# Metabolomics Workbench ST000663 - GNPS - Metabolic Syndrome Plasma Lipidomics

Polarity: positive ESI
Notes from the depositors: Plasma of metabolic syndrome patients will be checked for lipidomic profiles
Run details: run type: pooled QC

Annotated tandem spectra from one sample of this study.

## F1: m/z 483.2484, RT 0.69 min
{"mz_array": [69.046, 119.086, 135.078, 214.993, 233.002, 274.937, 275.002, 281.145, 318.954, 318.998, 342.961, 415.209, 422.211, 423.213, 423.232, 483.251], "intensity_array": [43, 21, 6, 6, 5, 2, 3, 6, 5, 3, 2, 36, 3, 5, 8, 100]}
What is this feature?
No annotation.

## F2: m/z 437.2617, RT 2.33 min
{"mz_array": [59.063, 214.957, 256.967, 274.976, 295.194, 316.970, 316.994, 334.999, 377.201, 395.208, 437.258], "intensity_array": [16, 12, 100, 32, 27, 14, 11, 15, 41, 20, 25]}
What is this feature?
No confident match or formula.

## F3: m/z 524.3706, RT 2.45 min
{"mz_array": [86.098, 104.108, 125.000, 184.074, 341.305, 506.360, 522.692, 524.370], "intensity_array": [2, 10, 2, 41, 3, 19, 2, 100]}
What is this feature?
Level 3: LPC 18:0 | C26H54NO7P | [M+H]+.
Peak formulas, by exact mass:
- m/z 125.000 C2H6O4P+
- m/z 184.074 C5H15NO4P+
- m/z 341.305 C21H41O3+ (C5H14NO4P lost)
- m/z 506.360 C26H53NO6P+ (H2O lost)
- m/z 524.370 C26H55NO7P+ precursor

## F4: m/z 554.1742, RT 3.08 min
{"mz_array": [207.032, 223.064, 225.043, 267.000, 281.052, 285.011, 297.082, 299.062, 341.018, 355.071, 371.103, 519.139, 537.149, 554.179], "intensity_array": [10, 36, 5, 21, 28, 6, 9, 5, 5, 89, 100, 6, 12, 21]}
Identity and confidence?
Unknown.

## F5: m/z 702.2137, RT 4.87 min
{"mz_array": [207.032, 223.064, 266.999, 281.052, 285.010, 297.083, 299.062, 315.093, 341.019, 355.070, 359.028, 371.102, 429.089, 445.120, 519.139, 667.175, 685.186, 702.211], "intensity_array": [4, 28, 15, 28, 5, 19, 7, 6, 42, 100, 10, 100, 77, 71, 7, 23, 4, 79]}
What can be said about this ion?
No confident match or formula.

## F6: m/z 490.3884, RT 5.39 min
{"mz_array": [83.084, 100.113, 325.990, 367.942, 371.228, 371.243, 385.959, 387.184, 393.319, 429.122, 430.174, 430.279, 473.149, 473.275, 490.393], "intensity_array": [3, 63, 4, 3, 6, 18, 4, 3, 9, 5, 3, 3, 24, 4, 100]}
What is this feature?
Unknown.

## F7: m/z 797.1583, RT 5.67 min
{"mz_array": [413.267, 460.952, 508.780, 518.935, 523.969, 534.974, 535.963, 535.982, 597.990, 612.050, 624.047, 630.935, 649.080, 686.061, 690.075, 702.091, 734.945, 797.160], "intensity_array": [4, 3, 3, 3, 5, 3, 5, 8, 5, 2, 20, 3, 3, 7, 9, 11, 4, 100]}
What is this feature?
Not annotated.

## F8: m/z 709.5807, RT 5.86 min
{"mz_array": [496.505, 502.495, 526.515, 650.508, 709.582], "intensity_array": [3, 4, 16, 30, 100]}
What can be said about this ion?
Not annotated.

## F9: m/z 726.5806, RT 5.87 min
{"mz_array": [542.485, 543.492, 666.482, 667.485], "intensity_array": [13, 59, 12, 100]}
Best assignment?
No confident match or formula.

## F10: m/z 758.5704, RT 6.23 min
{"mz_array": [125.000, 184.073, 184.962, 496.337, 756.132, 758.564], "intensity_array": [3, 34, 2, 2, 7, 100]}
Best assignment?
Lipid: PC 34:2 (C42H80NO8P, [M+H]+).
Peak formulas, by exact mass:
- m/z 125.000 C2H6O4P+
- m/z 184.073 C5H15NO4P+
- m/z 496.337 C24H51NO7P+
- m/z 758.564 C42H81NO8P+ precursor
